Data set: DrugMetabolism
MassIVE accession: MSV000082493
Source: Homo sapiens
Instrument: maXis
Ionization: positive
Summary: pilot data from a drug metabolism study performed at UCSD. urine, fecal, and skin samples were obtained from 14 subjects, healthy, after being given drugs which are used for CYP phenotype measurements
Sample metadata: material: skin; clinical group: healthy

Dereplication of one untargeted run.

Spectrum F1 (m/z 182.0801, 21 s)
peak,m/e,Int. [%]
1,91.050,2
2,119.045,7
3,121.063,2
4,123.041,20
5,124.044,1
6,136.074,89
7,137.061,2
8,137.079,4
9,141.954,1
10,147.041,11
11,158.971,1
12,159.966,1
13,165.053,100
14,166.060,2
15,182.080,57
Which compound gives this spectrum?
[M+H]+, C9H11NO3, C(c1ccc(O)cc1)C(N)C(=O)O, Tyrosine [level 2] No standard was run, so an isomer is possible. (Carboxylic acids and derivatives)

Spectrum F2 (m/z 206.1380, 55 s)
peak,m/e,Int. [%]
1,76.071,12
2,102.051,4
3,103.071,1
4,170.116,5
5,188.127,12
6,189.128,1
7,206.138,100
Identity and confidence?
Putatively Dexpanthenol (C9H19NO4, [M+H]+): CC(C)(CO)C(O)C(=O)NCCCO. Compound class: Lipids and lipid-like molecules / Fatty Acyls.

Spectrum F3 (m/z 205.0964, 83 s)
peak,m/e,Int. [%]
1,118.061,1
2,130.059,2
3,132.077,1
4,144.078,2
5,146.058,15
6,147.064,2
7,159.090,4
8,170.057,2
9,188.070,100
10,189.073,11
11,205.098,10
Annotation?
Neutral losses: H3N (ammonia) to 188.070. Putatively Tryptophan (C11H12N2O2, [M+H]+): NC(Cc1c[nH]c2ccccc12)C(=O)O The isomer O=C(O)CNCc1c[nH]c2ccccc12 fits about as well. (Organoheterocyclic compounds > Indoles and derivatives)

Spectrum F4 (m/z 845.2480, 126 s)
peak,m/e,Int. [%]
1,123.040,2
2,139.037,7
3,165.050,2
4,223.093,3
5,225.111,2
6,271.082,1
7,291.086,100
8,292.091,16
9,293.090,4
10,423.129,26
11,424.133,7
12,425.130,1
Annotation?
The ion is C40H45O20+. Class: Flavonoids.
Ranked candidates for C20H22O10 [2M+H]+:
Oc1ccc(C2Oc3cc(OC4OCC(O)C(O)C4O)cc(O)c3CC2O)cc1O (0.30)
OCC1OC(Oc2cc(O)c3c(c2)OC(c2ccc(O)c(O)c2)C(O)C3)C(O)C1O (0.08)
not listed (0.62)

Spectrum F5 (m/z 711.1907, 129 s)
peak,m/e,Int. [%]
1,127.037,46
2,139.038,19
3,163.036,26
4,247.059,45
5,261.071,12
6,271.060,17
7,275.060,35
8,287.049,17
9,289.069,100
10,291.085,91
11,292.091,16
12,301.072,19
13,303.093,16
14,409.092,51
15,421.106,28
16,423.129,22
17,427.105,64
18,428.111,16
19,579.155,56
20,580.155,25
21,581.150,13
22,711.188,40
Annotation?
Fragment formulas: 291.085 C15H15O6+, 289.069 C15H13O6+, 127.037 C6H7O3+. C35H35O16+; most likely C35H34O16 as [M+H]+. No structure assigned. Class: Flavonoids.
Ranked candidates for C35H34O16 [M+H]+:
Oc1cc(O)c2c(c1)OC(c1ccc(O)c(O)c1)C(OC1OCC(O)C(O)C1O)C2c1c(O)cc(O)c2c1OC(c1ccc(O)c(O)c1)C(O)C2 (in silico) (0.09)
Oc1cc(O)c2c(c1)OC(c1ccc(O)c(O)c1)C(O)C2c1c(OC2OCC(O)C(O)C2O)cc(O)c2c1OC(c1ccc(O)c(O)c1)C(O)C2 (0.07)
not listed (0.84)

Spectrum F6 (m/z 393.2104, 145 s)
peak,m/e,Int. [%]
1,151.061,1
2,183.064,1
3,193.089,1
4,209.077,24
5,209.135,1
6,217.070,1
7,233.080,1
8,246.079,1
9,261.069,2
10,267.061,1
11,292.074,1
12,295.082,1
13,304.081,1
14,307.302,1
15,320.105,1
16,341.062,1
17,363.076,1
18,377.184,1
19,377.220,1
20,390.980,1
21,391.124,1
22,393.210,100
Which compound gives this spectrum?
The ion is C16H34NaO9+. This ion alone may not settle the call.

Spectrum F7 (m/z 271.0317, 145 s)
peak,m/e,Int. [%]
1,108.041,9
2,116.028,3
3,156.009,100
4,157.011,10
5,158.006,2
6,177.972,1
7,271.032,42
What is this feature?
[M+H]+ of sulfamethizole (C9H10N4O2S2); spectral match. Cc1nnc(NS(=O)(=O)c2ccc(N)cc2)s1. (Benzenoids / Benzene and substituted derivatives)

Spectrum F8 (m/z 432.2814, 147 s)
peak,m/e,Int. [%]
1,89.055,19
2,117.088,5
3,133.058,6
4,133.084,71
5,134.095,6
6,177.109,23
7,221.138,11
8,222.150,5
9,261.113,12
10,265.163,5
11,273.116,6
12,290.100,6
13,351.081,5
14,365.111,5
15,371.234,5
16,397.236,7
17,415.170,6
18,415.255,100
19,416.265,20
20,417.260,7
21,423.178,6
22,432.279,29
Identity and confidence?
The ion is C18H42NO10+. This ion alone may not settle the call.

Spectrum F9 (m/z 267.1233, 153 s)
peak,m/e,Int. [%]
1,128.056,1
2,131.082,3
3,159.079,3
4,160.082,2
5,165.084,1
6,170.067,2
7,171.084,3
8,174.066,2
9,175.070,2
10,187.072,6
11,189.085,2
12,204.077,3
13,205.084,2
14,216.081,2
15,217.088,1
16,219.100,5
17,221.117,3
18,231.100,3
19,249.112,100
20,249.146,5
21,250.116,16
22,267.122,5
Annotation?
C14H19O5+; most likely C14H18O5 as [M+H]+. No structure assigned.

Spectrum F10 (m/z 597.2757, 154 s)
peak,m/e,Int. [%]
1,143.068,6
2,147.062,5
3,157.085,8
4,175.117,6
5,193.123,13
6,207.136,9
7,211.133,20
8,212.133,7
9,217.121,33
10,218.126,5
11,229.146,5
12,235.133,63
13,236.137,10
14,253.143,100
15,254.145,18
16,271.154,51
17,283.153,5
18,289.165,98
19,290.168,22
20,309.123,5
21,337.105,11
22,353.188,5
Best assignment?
Main product ions: 289.165 C14H25O6+, 253.143 C14H21O4+, 235.133 C14H19O3+. C26H45O15+; most likely C26H44O15 as [M+H]+. No structure assigned. Class: Fatty Acyls.

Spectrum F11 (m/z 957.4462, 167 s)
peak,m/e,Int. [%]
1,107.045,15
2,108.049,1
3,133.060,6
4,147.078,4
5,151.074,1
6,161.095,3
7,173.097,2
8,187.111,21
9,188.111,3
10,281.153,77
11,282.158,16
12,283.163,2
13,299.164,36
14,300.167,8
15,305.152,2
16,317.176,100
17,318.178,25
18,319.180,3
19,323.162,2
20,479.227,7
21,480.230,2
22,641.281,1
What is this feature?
Peaks explained: 317.176 C19H25O4+, 299.164 C19H23O3+, 281.153 C19H21O2+. The ion is C50H69O18+.
Ranked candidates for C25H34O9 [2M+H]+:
OCC1OC(OC(CCc2ccc(O)cc2)CC(O)CCc2ccc(O)cc2)C(O)C(O)C1O (0.30)
not listed (0.70)

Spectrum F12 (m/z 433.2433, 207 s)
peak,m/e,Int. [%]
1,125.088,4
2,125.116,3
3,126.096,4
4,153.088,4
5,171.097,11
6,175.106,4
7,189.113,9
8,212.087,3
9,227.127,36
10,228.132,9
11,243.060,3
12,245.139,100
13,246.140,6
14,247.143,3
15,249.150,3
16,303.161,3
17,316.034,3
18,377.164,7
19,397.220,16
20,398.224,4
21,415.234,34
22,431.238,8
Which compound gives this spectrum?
Best ion formula, uncertain: C21H37O9+.

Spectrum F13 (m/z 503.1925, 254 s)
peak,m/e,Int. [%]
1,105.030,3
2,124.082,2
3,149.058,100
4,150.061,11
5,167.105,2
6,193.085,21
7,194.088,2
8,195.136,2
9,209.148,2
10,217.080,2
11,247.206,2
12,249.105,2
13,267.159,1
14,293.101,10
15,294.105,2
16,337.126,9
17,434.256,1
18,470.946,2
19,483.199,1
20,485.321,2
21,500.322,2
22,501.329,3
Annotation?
Main product ions: 293.101 C15H17O6+, 193.085 C11H13O3+, 149.058 C9H9O2+. C26H31O10+; most likely C26H30O10 as [M+H]+. No structure assigned.
Ranked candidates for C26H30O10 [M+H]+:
O=C(CCC(=O)OCCOCCOC(=O)c1ccccc1)OCCOCCOC(=O)c1ccccc1 (in silico) (0.22)
not listed (0.78)

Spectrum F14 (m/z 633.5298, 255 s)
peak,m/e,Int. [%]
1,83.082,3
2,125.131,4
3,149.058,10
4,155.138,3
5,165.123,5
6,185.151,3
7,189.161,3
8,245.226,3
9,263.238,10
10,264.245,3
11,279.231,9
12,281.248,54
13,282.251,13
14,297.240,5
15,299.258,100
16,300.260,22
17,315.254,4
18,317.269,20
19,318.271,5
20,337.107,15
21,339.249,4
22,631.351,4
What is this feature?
Assigned ions: 299.258 C18H35O3+, 281.248 C18H33O2+. The ion is C36H73O8+. Class: Fatty Acyls.

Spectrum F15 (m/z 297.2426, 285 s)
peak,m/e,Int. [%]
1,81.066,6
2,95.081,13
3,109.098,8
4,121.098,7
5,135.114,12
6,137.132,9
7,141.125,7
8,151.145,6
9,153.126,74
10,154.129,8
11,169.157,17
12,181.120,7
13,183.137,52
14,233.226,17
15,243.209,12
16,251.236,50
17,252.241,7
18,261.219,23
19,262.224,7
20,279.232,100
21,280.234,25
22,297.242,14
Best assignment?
C18H33O3+; most likely C18H32O3 as [M+H]+. No structure assigned.

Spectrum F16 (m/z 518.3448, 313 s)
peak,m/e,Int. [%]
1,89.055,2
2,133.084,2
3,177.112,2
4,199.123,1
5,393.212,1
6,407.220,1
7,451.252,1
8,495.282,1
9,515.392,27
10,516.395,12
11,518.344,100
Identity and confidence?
Unknown.

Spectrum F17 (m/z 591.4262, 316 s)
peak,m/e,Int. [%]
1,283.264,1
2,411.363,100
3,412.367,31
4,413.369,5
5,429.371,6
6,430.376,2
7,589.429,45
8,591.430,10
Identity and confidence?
C35H59O7+; most likely C35H58O7 as [M+H]+. No structure assigned.
Ranked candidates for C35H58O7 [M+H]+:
CCC(CCC(C)C1CCC2C3C(=O)C=C4CC(OC5OC(CO)C(O)C(O)C5O)CCC4(C)C3CCC12C)C(C)C (0.47)
not listed (0.53)

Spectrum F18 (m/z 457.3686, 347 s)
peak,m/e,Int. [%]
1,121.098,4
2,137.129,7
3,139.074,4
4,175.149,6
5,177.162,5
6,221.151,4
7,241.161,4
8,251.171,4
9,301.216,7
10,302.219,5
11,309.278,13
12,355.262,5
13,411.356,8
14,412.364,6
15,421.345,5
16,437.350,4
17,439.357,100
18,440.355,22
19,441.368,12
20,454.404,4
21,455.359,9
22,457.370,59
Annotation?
The ion is C30H49O3+.

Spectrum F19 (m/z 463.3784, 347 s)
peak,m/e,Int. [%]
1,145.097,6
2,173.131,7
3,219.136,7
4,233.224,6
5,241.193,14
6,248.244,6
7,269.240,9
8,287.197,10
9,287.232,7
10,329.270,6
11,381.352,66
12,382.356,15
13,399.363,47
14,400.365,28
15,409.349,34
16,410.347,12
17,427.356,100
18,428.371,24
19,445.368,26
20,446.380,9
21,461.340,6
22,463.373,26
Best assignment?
Best ion formula, uncertain: C29H51O4+.

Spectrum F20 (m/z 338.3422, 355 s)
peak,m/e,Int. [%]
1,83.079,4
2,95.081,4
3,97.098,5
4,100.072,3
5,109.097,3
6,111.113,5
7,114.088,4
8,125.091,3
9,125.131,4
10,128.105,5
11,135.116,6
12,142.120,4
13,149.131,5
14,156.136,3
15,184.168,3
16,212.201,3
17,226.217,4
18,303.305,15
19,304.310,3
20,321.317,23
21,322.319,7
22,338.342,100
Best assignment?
Fragment formulas: 321.317 C22H41O+, 303.305 C22H39+. Lipid FA 22:1 amide (C22H43NO, [M+H]+); chains and positions are not fixed.

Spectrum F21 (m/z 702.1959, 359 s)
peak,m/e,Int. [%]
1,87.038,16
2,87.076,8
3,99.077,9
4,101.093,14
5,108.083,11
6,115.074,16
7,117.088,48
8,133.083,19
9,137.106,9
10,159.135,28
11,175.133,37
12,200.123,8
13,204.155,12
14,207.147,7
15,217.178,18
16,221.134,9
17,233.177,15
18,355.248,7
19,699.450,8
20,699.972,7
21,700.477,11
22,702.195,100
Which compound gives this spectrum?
Assigned ions: 355.248 C21H31N4O+, 137.106 C8H13N2+, 108.083 C4H11FNO+. Formula C27H30F3N7O12 ([M+H]+), rings plus double bonds: 15. No structure assigned.

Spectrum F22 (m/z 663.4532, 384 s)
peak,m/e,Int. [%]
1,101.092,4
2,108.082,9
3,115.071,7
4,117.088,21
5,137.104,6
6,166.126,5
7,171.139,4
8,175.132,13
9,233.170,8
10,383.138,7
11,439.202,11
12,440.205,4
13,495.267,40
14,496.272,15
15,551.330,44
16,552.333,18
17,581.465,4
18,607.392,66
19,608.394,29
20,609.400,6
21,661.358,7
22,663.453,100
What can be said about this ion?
Losses: C4H8 (butene) to 607.392. Level 3: C42H63O4P | [M+H]+ | Tris(2,4-di-tert-butylphenyl)phosphate or isomer | CC(C)(C)c1ccc(OP(=O)(Oc2ccc(C(C)(C)C)cc2C(C)(C)C)Oc2ccc(C(C)(C)C)cc2C(C)(C)C)c(C(C)(C)C)c1. (Organic acids and derivatives > Organic phosphoric acids and derivatives)
